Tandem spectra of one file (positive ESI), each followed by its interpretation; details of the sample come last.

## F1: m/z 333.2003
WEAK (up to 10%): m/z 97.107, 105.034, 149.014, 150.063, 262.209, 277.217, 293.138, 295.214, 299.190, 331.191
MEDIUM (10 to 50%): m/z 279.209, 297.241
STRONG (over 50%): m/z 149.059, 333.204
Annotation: The ion is C18H30NaO4+. Another ion of the same compound would help confirm this. Estimated probability 0.93. Eluted at 296 s.
Annotated peaks: m/z 105.034 C7H5O+; m/z 333.204 C18H30NaO4+ precursor

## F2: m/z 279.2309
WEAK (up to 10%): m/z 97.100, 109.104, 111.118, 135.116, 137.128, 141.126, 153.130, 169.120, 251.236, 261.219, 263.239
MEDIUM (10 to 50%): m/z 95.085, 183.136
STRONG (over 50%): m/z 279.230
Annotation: The ion is C18H31O2+. Estimated probability 1.00. Eluted at 382 s.
Annotated peaks: m/z 95.085 C7H11+; m/z 97.100 C7H13+; m/z 111.118 C8H15+; m/z 135.116 C10H15+; m/z 141.126 C9H17O+; m/z 183.136 C11H19O2+ loss of C7H12; m/z 251.236 C17H31O+ loss of CO; m/z 261.219 C18H29O+ loss of H2O; m/z 279.230 C18H31O2+ precursor

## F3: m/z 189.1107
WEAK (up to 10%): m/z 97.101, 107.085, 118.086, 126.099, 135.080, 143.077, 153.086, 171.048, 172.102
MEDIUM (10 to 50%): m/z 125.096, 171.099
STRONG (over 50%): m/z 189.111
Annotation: Level 2: Azelaic acid | C9H16O4 | [M+H]+ | O=C(O)CCCCCCCC(=O)O In shorthand, FA 9:1;O2. Regioisomers cannot be ruled out by MS2. Compound class: Fatty Acyls. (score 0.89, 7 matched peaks). Eluted at 184 s.
Annotated peaks: m/z 97.101 C7H13+ loss of C2H4O4; m/z 107.085 C8H11+ loss of CH6O4; m/z 125.096 C8H13O+ loss of CH2O2 + H2O; m/z 135.080 C9H11O+ loss of 3 H2O; m/z 171.099 C9H15O3+ loss of H2O; m/z 189.111 C9H17O4+ precursor

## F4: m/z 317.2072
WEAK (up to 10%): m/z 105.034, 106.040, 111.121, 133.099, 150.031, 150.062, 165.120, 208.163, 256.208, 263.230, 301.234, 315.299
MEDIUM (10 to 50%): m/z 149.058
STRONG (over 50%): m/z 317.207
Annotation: The ion is C18H30NaO3+. Another ion of the same compound would help confirm this. Estimated probability 0.96. Eluted at 362 s.
Annotated peaks: m/z 105.034 C7H5O+; m/z 317.207 C18H30NaO3+ precursor

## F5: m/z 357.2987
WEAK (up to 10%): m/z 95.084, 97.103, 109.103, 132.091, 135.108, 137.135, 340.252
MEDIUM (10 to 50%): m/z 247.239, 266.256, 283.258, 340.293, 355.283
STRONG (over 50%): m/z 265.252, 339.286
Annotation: Ion C21H41O4+, likely [M+H]+ of C21H40O4; structure open. Class: Glycerolipids. Estimated probability 0.95. Eluted at 435 s.
Annotated peaks: m/z 95.084 C7H11+; m/z 109.103 C8H13+; m/z 247.239 C18H31+; m/z 265.252 C18H33O+ loss of C3H8O3; m/z 339.286 C21H39O3+ loss of H2O

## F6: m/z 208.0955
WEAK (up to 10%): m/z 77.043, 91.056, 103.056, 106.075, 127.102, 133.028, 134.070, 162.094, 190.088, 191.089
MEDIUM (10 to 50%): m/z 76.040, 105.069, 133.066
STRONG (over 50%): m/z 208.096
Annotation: C11H13NO3, seen as [M+H]+. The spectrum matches Phenylpropionylglycine, O=C(CCc1ccccc1)NCC(=O)O (MSI level 2). Compound class: Carboxylic acids and derivatives. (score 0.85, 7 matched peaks). Eluted at 164 s.
Annotated peaks: m/z 76.040 C2H6NO2+; m/z 105.069 C8H9+ from *CCc1ccccc1; m/z 133.066 C9H9O+ from *C(=O)CCc1ccccc1; m/z 190.088 C11H12NO2+ loss of H2O; m/z 208.096 C11H14NO3+ precursor

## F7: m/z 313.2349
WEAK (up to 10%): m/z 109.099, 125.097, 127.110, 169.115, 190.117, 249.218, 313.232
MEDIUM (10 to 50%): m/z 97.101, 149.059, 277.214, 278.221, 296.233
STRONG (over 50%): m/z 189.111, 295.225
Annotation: The ion is C18H33O4+. Estimated probability 1.00. Eluted at 364 s.
Annotated peaks: m/z 97.101 C7H13+; m/z 125.097 C8H13O+; m/z 127.110 C8H15O+; m/z 149.059 C9H9O2+; m/z 189.111 C9H17O4+; m/z 277.214 C18H29O2+ loss of 2 H2O; m/z 295.225 C18H31O3+ loss of H2O

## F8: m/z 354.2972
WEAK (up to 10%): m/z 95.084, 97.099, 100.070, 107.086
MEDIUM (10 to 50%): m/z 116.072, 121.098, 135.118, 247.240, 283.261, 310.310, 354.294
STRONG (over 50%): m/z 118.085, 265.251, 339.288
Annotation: Ion C21H40NO3+, likely [M+H]+ of C21H39NO3; structure open. Estimated probability 0.83. Eluted at 439 s.
Annotated peaks: m/z 95.084 C7H11+; m/z 107.086 C8H11+; m/z 116.072 C5H10NO2+; m/z 118.085 C5H12NO2+; m/z 135.118 C10H15+; m/z 247.240 C18H31+; m/z 265.251 C18H33O+ loss of C3H7NO2; m/z 283.261 C18H35O2+ loss of C3H5NO; m/z 310.310 C20H40NO+ loss of CO2

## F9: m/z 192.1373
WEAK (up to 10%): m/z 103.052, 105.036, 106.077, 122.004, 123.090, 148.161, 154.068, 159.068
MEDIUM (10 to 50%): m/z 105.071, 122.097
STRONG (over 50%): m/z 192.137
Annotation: Ion C12H18NO+, likely [M+H]+ of C12H17NO; structure open. Estimated probability 0.99. Eluted at 227 s.
Possible structures for C12H17NO [M+H]+ (probability): N-Phenethylisobutyramide, CC(C)C(=O)NCCc1ccccc1: 24%; C4 0 N-Acyl 2-phenylethylamine, CCCC(=O)NCCc1ccccc1: 13%; other: 63%
Annotated peaks: m/z 105.071 C8H9+ loss of C4H9NO; m/z 122.097 C8H12N+ loss of C4H6O; m/z 192.137 C12H18NO+ precursor

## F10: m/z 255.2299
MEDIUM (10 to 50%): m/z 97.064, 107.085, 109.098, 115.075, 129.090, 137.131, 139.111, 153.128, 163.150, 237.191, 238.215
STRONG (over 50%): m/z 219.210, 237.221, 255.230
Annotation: The ion is C16H31O2+. Estimated probability 0.99. Eluted at 344 s.
Annotated peaks: m/z 97.064 C6H9O+; m/z 107.085 C8H11+; m/z 115.075 C6H11O2+; m/z 129.090 C7H13O2+; m/z 137.131 C10H17+; m/z 139.111 C9H15O+; m/z 153.128 C10H17O+; m/z 219.210 C16H27+ loss of 2 H2O; m/z 237.221 C16H29O+ loss of H2O; m/z 255.230 C16H31O2+ precursor

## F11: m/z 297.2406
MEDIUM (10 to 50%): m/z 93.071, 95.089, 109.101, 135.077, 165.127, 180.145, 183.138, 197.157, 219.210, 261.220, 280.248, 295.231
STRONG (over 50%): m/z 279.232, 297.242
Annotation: The ion is C18H33O3+. Estimated probability 0.95. Eluted at 410 s.
Annotated peaks: m/z 93.071 C7H9+; m/z 109.101 C8H13+; m/z 165.127 C11H17O+; m/z 183.138 C11H19O2+; m/z 219.210 C16H27+ loss of C2H6O3; m/z 261.220 C18H29O+ loss of 2 H2O; m/z 279.232 C18H31O2+ loss of H2O; m/z 297.242 C18H33O3+ precursor

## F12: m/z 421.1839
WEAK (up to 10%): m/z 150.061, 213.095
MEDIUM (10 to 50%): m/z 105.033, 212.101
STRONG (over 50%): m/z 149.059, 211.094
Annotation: The ion is C22H29O8+. Class: Benzene and substituted derivatives. Estimated probability 1.00. Eluted at 196 s.
Annotated peaks: m/z 105.033 C7H5O+; m/z 149.059 C9H9O2+; m/z 211.094 C11H15O4+

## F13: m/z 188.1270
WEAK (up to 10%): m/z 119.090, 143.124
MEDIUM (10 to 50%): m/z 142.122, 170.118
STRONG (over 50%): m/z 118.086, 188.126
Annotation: Ion C9H18NO3+, likely [M+H]+ of C9H17NO3; structure open. Class: Carboxylic acids and derivatives. Estimated probability 0.99. Eluted at 160 s.
Annotated peaks: m/z 118.086 C5H12NO2+ loss of C4H6O; m/z 142.122 C8H16NO+ loss of CH2O2; m/z 170.118 C9H16NO2+ loss of H2O; m/z 188.126 C9H18NO3+ precursor

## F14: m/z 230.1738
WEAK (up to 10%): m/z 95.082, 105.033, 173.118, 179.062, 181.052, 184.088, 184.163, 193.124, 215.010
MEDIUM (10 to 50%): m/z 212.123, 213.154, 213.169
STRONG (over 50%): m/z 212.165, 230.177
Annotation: The ion is C12H24NO3+. Estimated probability 0.95. Eluted at 210 s.
Annotated peaks: m/z 105.033 C7H5O+; m/z 173.118 C9H17O3+ loss of C3H7N; m/z 212.165 C12H22NO2+ loss of H2O; m/z 230.177 C12H24NO3+ precursor

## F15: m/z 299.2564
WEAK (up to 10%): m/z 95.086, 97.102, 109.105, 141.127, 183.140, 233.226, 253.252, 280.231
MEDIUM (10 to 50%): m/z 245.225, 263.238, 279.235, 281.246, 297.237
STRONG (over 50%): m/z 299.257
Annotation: The ion is C18H35O3+. Estimated probability 0.98. Eluted at 398 s.
Annotated peaks: m/z 95.086 C7H11+; m/z 97.102 C7H13+; m/z 141.127 C9H17O+; m/z 183.140 C11H19O2+; m/z 233.226 C17H29+ loss of CH6O3; m/z 245.225 C18H29+ loss of 3 H2O; m/z 253.252 C17H33O+ loss of CH2O2; m/z 263.238 C18H31O+ loss of 2 H2O; m/z 281.246 C18H33O2+ loss of H2O; m/z 299.257 C18H35O3+ precursor

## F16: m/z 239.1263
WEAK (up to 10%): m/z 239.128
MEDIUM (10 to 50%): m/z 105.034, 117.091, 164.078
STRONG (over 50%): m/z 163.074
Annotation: Ion C13H19O4+, likely [M+H]+ of C13H18O4; structure open. Class: Benzene and substituted derivatives. Estimated probability 0.99. Eluted at 245 s.
Possible structures for C13H18O4 [M+H]+ (probability): 1-(2-hydroxypropoxy)propan-2-yl benzoate, CC(O)COCC(C)OC(=O)c1ccccc1: 30%; 3-(3-hydroxypropoxy)propyl benzoate, O=C(OCCCOCCCO)c1ccccc1: 12%; 2-(2-hydroxypropoxy)propyl benzoate, CC(O)COC(C)COC(=O)c1ccccc1: 6%; 1-(1-hydroxypropan-2-yloxy)propan-2-yl benzoate, CC(CO)OCC(C)OC(=O)c1ccccc1: 6%; 2-(1-hydroxypropan-2-yloxy)propyl benzoate, CC(CO)OC(C)COC(=O)c1ccccc1: 3%; other: 43%
Annotated peaks: m/z 105.034 C7H5O+; m/z 117.091 C6H13O2+; m/z 163.074 C10H11O2+ loss of C3H8O2; m/z 239.128 C13H19O4+ precursor

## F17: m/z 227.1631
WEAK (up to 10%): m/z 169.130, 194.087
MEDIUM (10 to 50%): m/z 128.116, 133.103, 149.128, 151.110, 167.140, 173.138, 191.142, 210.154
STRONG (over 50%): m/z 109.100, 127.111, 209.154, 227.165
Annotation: Ion C13H23O3+, likely [M+H]+ of C13H22O3; structure open. Estimated probability 0.91. Eluted at 176 s.
Annotated peaks: m/z 109.100 C8H13+; m/z 127.111 C8H15O+; m/z 151.110 C10H15O+ loss of C3H8O2; m/z 191.142 C13H19O+ loss of 2 H2O; m/z 209.154 C13H21O2+ loss of H2O; m/z 227.165 C13H23O3+ precursor

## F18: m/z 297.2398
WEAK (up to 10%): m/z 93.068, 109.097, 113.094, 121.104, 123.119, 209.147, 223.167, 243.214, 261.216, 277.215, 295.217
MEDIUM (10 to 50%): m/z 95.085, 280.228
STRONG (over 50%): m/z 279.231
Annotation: Ion C18H33O3+, likely [M+H]+ of C18H32O3; structure open. Estimated probability 0.91. Eluted at 288 s.
Annotated peaks: m/z 95.085 C7H11+; m/z 223.167 C14H23O2+ loss of C4H10O; m/z 279.231 C18H31O2+ loss of H2O

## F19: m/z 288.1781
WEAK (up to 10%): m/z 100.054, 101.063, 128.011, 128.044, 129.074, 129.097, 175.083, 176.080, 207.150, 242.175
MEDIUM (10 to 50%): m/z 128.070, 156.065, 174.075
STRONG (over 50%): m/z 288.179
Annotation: Ion C14H26NO5+, likely [M+H]+ of C14H25NO5; structure open. Class: Carboxylic acids and derivatives. Estimated probability 0.90. Eluted at 159 s.
Annotated peaks: m/z 128.070 C6H10NO2+; m/z 156.065 C7H10NO3+; m/z 174.075 C7H12NO4+; m/z 242.175 C13H24NO3+ loss of CH2O2; m/z 288.179 C14H26NO5+ precursor

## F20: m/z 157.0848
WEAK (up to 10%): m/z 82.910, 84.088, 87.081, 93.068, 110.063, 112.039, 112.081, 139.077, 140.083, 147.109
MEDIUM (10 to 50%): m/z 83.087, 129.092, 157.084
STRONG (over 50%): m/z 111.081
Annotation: The ion is C8H13O3+. Estimated probability 1.00. Eluted at 158 s.
Annotated peaks: m/z 83.087 C6H11+ loss of C2H2O3; m/z 111.081 C7H11O+ loss of CH2O2; m/z 129.092 C7H13O2+ loss of CO; m/z 139.077 C8H11O2+ loss of H2O

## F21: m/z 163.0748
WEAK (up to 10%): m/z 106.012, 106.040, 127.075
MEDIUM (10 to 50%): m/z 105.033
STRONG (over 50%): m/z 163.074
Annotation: The ion is C10H11O2+. May be an in-source fragment. Estimated probability 1.00. Eluted at 242 s.
Annotated peaks: m/z 105.033 C7H5O+ loss of C3H6O; m/z 163.074 C10H11O2+ precursor

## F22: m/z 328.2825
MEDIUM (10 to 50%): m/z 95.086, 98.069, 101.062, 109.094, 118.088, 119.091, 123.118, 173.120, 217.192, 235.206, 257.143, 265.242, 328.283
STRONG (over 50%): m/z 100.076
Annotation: The ion is C19H38NO3+. Estimated probability 0.93. Eluted at 378 s.
Annotated peaks: m/z 95.086 C7H11+; m/z 100.076 C5H10NO+; m/z 123.118 C9H15+; m/z 235.206 C16H27O+ loss of C3H11NO2; m/z 328.283 C19H38NO3+ precursor

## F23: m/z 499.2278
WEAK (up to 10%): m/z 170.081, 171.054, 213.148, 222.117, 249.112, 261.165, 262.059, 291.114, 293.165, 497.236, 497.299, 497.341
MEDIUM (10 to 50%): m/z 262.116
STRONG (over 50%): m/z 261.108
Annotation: Ion C26H36NaO8+, likely [2M+Na]+ of C13H18O4; structure open. Class: Benzene and substituted derivatives. Another ion of the same compound would help confirm this. Estimated probability 0.93. Eluted at 237 s.
Annotated peaks: m/z 261.108 C13H18NaO4+

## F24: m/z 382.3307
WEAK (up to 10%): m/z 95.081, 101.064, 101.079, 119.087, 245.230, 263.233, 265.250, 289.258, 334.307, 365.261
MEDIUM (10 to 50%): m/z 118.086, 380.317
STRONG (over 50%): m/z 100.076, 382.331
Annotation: Best ion formula, uncertain: C23H44NO3+. Estimated probability 0.66. Eluted at 426 s.
Annotated peaks: m/z 100.076 C5H10NO+; m/z 118.086 C5H12NO2+; m/z 265.250 C18H33O+; m/z 334.307 C22H40NO+ loss of CH4O2; m/z 382.331 C23H44NO3+ precursor

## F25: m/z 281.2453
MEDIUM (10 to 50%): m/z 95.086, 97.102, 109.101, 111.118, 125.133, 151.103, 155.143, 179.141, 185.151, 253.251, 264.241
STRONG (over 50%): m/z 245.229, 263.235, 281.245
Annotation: The ion is C18H33O2+. Class: Fatty Acyls. Estimated probability 1.00. Eluted at 403 s.
Annotated peaks: m/z 95.086 C7H11+; m/z 97.102 C7H13+; m/z 109.101 C8H13+; m/z 111.118 C8H15+; m/z 125.133 C9H17+; m/z 155.143 C10H19O+; m/z 185.151 C11H21O2+ loss of C7H12; m/z 245.229 C18H29+ loss of 2 H2O; m/z 253.251 C17H33O+ loss of CO; m/z 263.235 C18H31O+ loss of H2O; m/z 281.245 C18H33O2+ precursor

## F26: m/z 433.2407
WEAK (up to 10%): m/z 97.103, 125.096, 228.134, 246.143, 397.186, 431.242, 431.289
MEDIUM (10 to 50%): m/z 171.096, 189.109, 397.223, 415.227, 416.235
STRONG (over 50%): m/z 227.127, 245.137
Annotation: Best ion formula, uncertain: C21H37O9+. Eluted at 256 s.
Annotated peaks: m/z 97.103 C7H13+; m/z 125.096 C8H13O+; m/z 227.127 C12H19O4+; m/z 245.137 C12H21O5+; m/z 397.223 C21H33O7+ loss of 2 H2O

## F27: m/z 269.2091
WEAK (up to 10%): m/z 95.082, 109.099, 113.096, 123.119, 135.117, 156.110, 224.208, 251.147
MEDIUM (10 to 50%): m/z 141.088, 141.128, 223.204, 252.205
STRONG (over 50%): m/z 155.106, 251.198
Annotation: The ion is C16H29O3+. Estimated probability 0.95. Eluted at 341 s.
Annotated peaks: m/z 113.096 C7H13O+; m/z 141.128 C9H17O+; m/z 155.106 C9H15O2+; m/z 223.204 C15H27O+ loss of CH2O2; m/z 251.198 C16H27O2+ loss of H2O

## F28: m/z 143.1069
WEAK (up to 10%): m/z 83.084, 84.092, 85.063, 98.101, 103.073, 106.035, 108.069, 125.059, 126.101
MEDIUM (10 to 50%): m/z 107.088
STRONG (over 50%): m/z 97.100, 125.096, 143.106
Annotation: Ion C8H15O2+, likely [M+H]+ of C8H14O2; structure open. Class: Lactones. Estimated probability 0.98. Eluted at 162 s.
Possible structures for C8H14O2 [M+H]+ (probability): CCCC1CCCC(=O)O1: 21%; gamma-Octanolactone, CCCCC1CCC(=O)O1: 12%; other: 67%
Annotated peaks: m/z 83.084 C6H11+ loss of C2H4O2; m/z 97.100 C7H13+ loss of CH2O2; m/z 125.096 C8H13O+ loss of H2O; m/z 143.106 C8H15O2+ precursor

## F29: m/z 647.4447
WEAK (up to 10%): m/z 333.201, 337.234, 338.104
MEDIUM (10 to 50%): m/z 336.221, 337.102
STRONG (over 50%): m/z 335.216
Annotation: The ion is C36H64NaO8+. Estimated probability 0.98. Eluted at 306 s.
Annotated peaks: m/z 333.201 C18H30NaO4+; m/z 335.216 C18H32NaO4+

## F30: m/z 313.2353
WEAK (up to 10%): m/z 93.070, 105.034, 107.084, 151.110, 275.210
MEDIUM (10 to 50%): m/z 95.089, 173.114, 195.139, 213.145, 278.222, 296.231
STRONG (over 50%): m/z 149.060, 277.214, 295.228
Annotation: The ion is C18H33O4+. Estimated probability 1.00. Eluted at 249 s.
Annotated peaks: m/z 93.070 C7H9+; m/z 105.034 C7H5O+; m/z 107.084 C8H11+; m/z 149.060 C9H9O2+; m/z 151.110 C10H15O+; m/z 195.139 C12H19O2+; m/z 277.214 C18H29O2+ loss of 2 H2O; m/z 295.228 C18H31O3+ loss of H2O

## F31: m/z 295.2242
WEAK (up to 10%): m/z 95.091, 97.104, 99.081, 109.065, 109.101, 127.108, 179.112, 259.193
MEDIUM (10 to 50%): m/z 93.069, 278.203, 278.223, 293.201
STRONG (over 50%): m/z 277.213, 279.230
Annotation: The ion is C18H31O3+. Estimated probability 0.91. Eluted at 375 s.
Annotated peaks: m/z 93.069 C7H9+; m/z 99.081 C6H11O+; m/z 109.065 C7H9O+; m/z 109.101 C8H13+; m/z 277.213 C18H29O2+ loss of H2O

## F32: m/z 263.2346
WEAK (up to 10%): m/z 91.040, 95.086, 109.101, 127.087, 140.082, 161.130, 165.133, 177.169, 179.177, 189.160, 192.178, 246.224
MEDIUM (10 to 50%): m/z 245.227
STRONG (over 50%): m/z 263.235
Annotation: The ion is C18H31O+. Estimated probability 0.94. Eluted at 369 s.
Annotated peaks: m/z 95.086 C7H11+; m/z 109.101 C8H13+; m/z 245.227 C18H29+ loss of H2O; m/z 263.235 C18H31O+ precursor

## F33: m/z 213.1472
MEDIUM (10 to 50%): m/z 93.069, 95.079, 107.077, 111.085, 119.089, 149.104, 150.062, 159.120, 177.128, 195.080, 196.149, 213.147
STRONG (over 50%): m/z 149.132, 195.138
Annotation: The ion is C12H21O3+. Estimated probability 0.99. Eluted at 248 s.
Annotated peaks: m/z 93.069 C7H9+; m/z 149.132 C11H17+ loss of CH2O2 + H2O; m/z 177.128 C12H17O+ loss of 2 H2O; m/z 195.138 C12H19O2+ loss of H2O; m/z 213.147 C12H21O3+ precursor

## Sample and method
Source given for the study: environmental samples
Acquired on: maXis
Run details: setting: semi-arid steppe facility; treatment: cadaver decomposition; material: soil swab near human cadaver; method: reverse phase C18, positive ESI, maXis II
Title: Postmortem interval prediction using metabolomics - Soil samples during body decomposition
